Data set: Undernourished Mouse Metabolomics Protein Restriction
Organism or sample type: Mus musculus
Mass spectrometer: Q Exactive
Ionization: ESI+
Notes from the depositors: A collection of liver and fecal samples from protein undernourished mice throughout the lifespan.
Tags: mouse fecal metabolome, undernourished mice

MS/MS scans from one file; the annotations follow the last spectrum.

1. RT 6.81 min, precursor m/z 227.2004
69.0698 81 C5H9+
95.0854 90 C7H11+
107.0853 32 C8H11+
109.1011 100 C8H13+
121.1011 43 C9H13+
123.1169 34 C9H15+
135.1167 32
151.1479 61 C11H19+
191.1793 59 C14H23+
209.1531 31
2. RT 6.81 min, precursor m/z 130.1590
57.0701 9 C4H9+
74.0235 6
74.0962 11 C4H12N+
77.9985 10
84.0808 3
87.0039 34
88.1120 48 C5H14N+
96.0091 2
113.9637 7
130.1589 100 precursor
3. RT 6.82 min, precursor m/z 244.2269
69.0698 57 C5H9+
95.0855 75 C7H11+
109.1011 72 C8H13+
121.1011 37 C9H13+
123.1167 31 C9H15+
135.1166 27
149.1320 31 C11H17+
151.1481 50 C11H19+
191.1791 97 C14H23+
227.1999 100 C14H27O2+
4. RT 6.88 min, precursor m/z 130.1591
57.0701 7 C4H9+
74.0235 6
74.0962 12 C4H12N+
77.9985 8
87.0039 28
88.1119 43 C5H14N+
96.0091 4
113.9637 8
130.1589 100 precursor
5. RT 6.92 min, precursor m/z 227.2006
69.0698 100 C5H9+
81.0697 33 C6H9+
95.0853 83 C7H11+
109.1012 86 C8H13+
121.1011 53 C9H13+
123.1166 32 C9H15+
135.1171 37
151.1477 67 C11H19+
191.1794 70 C14H23+
209.1529 46
6. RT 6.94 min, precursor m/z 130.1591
57.0701 8 C4H9+
74.0237 6
74.0964 10 C4H12N+
77.9986 8
84.0806 3
87.0039 29
88.1120 47 C5H14N+
96.0091 3
113.9635 8
130.1589 100 precursor
7. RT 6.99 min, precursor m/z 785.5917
81.0697 13 C6H9+
93.0697 8 C7H9+
95.0854 13 C7H11+
107.0853 11 C8H11+
109.1010 8 C8H13+
121.1010 9 C9H13+
135.1166 11 C10H15+
147.1165 8 C11H15+
339.2674 12 C24H35O+
357.2778 100 C24H37O2+
8. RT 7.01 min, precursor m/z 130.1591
57.0700 7 C4H9+
74.0234 5
74.0963 11 C4H12N+
77.9987 12
84.0807 2
86.0962 2 C5H12N+
87.0039 30
88.1119 46 C5H14N+
113.9637 8
130.1588 100 precursor
9. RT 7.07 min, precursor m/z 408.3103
81.0695 5 C6H9+
93.0697 9 C7H9+
119.0861 6 C9H11+
121.1012 7 C9H13+
149.0958 100 C10H13O+
189.1271 11 C13H17O+
237.1833 7
337.2507 8 C24H33O+
355.2615 22 C24H35O2+
373.2729 27 C24H37O3+
10. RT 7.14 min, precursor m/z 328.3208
55.0544 11 C4H7+
56.0496 14 C3H6N+
57.0699 7 C4H9+
67.0541 10 C5H7+
69.0698 10 C5H9+
81.0697 8 C6H9+
95.0855 8 C7H11+
280.2982 9 C19H38N+
292.3000 6 C20H38N+
310.3097 100 C20H40NO+
11. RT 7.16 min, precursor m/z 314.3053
56.0497 9 C3H6N+
57.0700 13 C4H9+
60.0446 10 C2H6NO+
71.0856 9 C5H11+
95.0854 12 C7H11+
268.0958 18
268.2991 10 C18H38N+
284.2939 18 C18H38NO+
296.2934 17 C19H38NO+
314.3053 100 precursor
12. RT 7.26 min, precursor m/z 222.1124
58.0653 45 C3H8N+
91.0543 35 C7H7+
107.0490 8 C7H7O+
118.0411 10 C8H6O+•
119.0489 34 C8H7O+
135.0439 32 C8H7O2+
139.9627 9
163.0387 15 C9H7O3+
178.1226 32 C11H16NO+
222.1117 100 precursor

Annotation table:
1 (227.2004): Ion formula C14H27O2+; adduct and structure open.
2 (130.1590): Ion formula C8H20N+; adduct and structure open. Class: Organonitrogen compounds.
3 (244.2269): Ion formula C14H30NO2+; adduct and structure open.
4 (130.1591): Ion formula C8H20N+; adduct and structure open. Class: Organonitrogen compounds. Possibly formed in the source.
5 (227.2006): Ion C14H27O2+, likely [M+H]+ of C14H26O2; structure open.
6 (130.1591): Ion formula C8H20N+; adduct and structure open. Class: Organonitrogen compounds. Possibly formed in the source.
7 (785.5917): Ion formula C48H81O8+; adduct and structure open. Class: Steroids and steroid derivatives.
Ranked candidates for C24H40O4 [2M+H]+: Deoxycholic acid, CC(CCC(=O)O)C1CCC2C3CCC4CC(O)CCC4(C)C3CC(O)C12C: 30% | ChenoDeoxyCholic acid, CC(CCC(=O)O)C1CCC2C3C(O)CC4CC(O)CCC4(C)C3CCC12C: 4% | none of these: 66%
8 (130.1591): Ion formula C8H20N+; adduct and structure open. Class: Organonitrogen compounds.
9 (408.3103): Ion formula C24H42NO4+; adduct and structure open.
10 (328.3208): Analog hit: SPB 17:1;O2 | [M+H]+ | delta +42.0470 | +C3H6. So [M+H]+ of C20H41NO2. Suggests C3H6 more (longer chain). The scaffold is a hypothesis.
11 (314.3053): Ion formula C19H40NO2+; adduct and structure open.
Ranked candidates for C19H39NO2 [M+H]+: N-(hydroxymethyl)octadecanamide, CCCCCCCCCCCCCCCCCC(=O)NCO: 10% | none of these: 90%
12 (222.1124): Ion formula C12H16NO3+; adduct and structure open.
